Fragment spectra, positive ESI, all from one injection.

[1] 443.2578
233.125 100
234.128 12
251.136 12 C11H20N2NaO3+ (C11H16N2O lost)
Composition C22H36N4NaO4+; not identified further. tR 181 s.

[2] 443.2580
233.125 100
251.135 11 C11H20N2NaO3+ (C11H16N2O lost)
234.128 10
Composition C22H36N4NaO4+; not identified further. tR 182 s.

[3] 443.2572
233.125 100
251.136 11 C11H20N2NaO3+ (C11H16N2O lost)
234.128 11
Composition C22H36N4NaO4+; not identified further. tR 194 s.

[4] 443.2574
233.125 100
251.135 13 C11H20N2NaO3+ (C11H16N2O lost)
234.128 11
Composition C22H36N4NaO4+; not identified further. tR 196 s.

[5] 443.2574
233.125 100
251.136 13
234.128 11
Composition C22H36N4NaO4+; not identified further. tR 197 s.

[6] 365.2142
183.112 100 C9H15N2O2+ (C9H14N2O2 lost)
155.117 52 C8H15N2O+
127.123 19 C7H15N2+
184.115 9
156.120 5
86.096 5 C5H12N+
211.143 4 C11H19N2O2+ (C7H10N2O2 lost)
99.055 3
98.097 3
Composition C18H29N4O4+; not identified further. tR 201 s.

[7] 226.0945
226.097 100 precursor
144.044 88 C9H6NO+ (C4H6N2 lost)
83.060 38 C4H7N2+ (C9H5NO lost)
109.039 34 C5H5N2O+ (C8H7N lost)
127.050 15
145.047 9
116.049 8 C8H6N+ (C5H6N2O lost)
181.076 6 C12H9N2+ (CH3NO lost)
C13H12N3O+; most likely C13H11N3O as [M+H]+. No structure assigned. Likely class: Indoles and derivatives. tR 206 s.
Ranked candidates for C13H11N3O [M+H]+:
  10% 1H-indol-3-yl-(1-methylimidazol-2-yl)methanone, Cn1ccnc1C(=O)c1c[nH]c2ccccc12
  90% something else

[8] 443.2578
233.125 100
251.136 11 C11H20N2NaO3+ (C11H16N2O lost)
234.128 11
Composition C22H36N4NaO4+; not identified further. tR 208 s.

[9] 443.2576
233.125 100
251.136 12 C11H20N2NaO3+ (C11H16N2O lost)
234.128 11
Composition C22H36N4NaO4+; not identified further. tR 210 s.

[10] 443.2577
233.125 100
234.128 12
251.136 12 C11H20N2NaO3+ (C11H16N2O lost)
Composition C22H36N4NaO4+; not identified further. tR 212 s.

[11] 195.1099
195.112 100 precursor
149.107 98 C9H13N2+ (CH2O2 lost)
177.101 40 C10H13N2O+ (H2O lost)
123.091 29 C7H11N2+ (C3H4O2 lost)
122.083 23
121.076 18 C7H9N2+ (C3H6O2 lost)
150.111 14
135.090 10 C8H11N2+ (C2H4O2 lost)
107.060 9 C6H7N2+ (C4H8O2 lost)
136.098 7
108.067 6
178.105 5
70.065 5 C4H8N+ (C6H7NO2 lost)
80.049 4 C5H6N+ (C5H9NO2 lost)
94.064 4 C6H8N+ (C4H7NO2 lost)
C10H15N2O2+; most likely C10H14N2O2 as [M+H]+. No structure assigned. tR 221 s.

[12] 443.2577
233.125 100
234.128 14
251.135 11 C11H20N2NaO3+ (C11H16N2O lost)
267.108 4
198.052 3
245.129 3
Composition C22H36N4NaO4+; not identified further. tR 226 s.

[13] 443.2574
233.125 100
251.136 12 C11H20N2NaO3+ (C11H16N2O lost)
234.128 11
245.127 8
267.111 5
198.052 3
Composition C22H36N4NaO4+; not identified further. tR 228 s.

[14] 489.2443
245.128 100 C14H17N2O2+
246.131 17
120.080 10 C8H10N+
70.065 9 C4H8N+
211.144 8 C11H19N2O2+
217.133 7 C13H17N2O+
154.074 5
Composition C28H33N4O4+; not identified further. tR 228 s.

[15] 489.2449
245.128 100 C14H17N2O2+
246.131 13
120.080 10 C8H10N+
70.066 7 C4H8N+
217.133 6 C13H17N2O+
211.145 6 C11H19N2O2+
154.073 5
229.154 2
Composition C28H33N4O4+; not identified further. Likely class: Carboxylic acids and derivatives. tR 229 s.

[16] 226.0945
226.096 100 precursor
144.044 72 C9H6NO+ (C4H6N2 lost)
109.039 34 C5H5N2O+ (C8H7N lost)
83.060 33 C4H7N2+ (C9H5NO lost)
127.050 19
181.075 16 C12H9N2+ (CH3NO lost)
199.086 10 C12H11N2O+ (HCN lost)
209.070 10 C13H9N2O+ (NH3 lost)
169.089 8
145.046 7
116.049 7 C8H6N+ (C5H6N2O lost)
154.066 6 C11H8N+ (C2H4N2O lost)
118.064 5 C8H8N+ (C5H4N2O lost)
C13H12N3O+; most likely C13H11N3O as [M+H]+. No structure assigned. Likely class: Indoles and derivatives. tR 232 s.
Ranked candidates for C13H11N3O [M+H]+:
  10% 1H-indol-3-yl-(1-methylimidazol-2-yl)methanone, Cn1ccnc1C(=O)c1c[nH]c2ccccc12
  90% something else

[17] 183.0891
183.091 100 precursor
115.054 19 C9H7+ (C3H4N2 lost)
142.064 7 C10H8N+ (C2H3N lost)
168.068 5
138.127 4
116.056 3
160.051 3
167.002 3
169.058 2
91.054 2 C7H7+ (C5H4N2 lost)
140.049 1 C10H6N+ (C2H5N lost)
142.042 1
167.060 1 C11H7N2+ (CH4 lost)
70.065 1
151.045 1
Composition C12H11N2+; not identified further. tR 234 s.

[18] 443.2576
233.125 100
198.052 21
267.110 16
251.136 12 C11H20N2NaO3+ (C11H16N2O lost)
234.128 9
199.055 3
268.113 3
Composition C22H36N4NaO4+; not identified further. tR 240 s.

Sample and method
Source: Burkholderia
Instrument: impact
Sample: medium: LB; strain: Burkholderia cenocepacia K56-2; time: 48 h; extract: ethyl acetate
Data set: Burkholderia trimethoprim LB
